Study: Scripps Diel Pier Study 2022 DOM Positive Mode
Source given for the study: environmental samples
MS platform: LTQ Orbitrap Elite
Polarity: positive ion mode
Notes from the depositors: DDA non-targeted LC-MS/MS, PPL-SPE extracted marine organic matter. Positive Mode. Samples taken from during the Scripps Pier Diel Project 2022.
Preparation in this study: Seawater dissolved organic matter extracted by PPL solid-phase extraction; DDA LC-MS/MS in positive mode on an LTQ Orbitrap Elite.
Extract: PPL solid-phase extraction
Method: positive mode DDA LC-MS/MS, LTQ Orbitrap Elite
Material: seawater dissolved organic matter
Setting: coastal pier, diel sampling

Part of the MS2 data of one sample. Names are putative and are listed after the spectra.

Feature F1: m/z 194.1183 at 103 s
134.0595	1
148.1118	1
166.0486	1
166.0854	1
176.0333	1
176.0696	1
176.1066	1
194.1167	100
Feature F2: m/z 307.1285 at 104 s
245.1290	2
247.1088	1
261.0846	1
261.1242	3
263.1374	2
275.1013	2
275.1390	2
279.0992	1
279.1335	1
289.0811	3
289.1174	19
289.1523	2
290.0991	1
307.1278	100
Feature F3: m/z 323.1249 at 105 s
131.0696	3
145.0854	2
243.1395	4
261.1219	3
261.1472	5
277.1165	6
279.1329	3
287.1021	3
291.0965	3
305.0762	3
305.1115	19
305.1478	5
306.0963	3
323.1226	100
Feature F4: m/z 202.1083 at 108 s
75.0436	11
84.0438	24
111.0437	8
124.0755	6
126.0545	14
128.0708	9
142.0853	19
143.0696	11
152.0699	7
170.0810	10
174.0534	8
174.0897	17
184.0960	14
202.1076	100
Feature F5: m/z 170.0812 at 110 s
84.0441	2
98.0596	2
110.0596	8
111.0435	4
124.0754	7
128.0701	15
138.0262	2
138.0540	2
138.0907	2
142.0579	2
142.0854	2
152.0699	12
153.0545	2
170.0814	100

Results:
F1 (194.1183): The ion is C11H16NO2+. Estimated probability 0.92.
F2 (307.1285): The ion is C15H19N2O5+. Estimated probability 0.99.
F3 (323.1249): The ion is C15H19N2O6+.
F4 (202.1083): The ion is C9H16NO4+. Estimated probability 1.00.
F5 (170.0812): The ion is C8H12NO3+. Estimated probability 1.00.
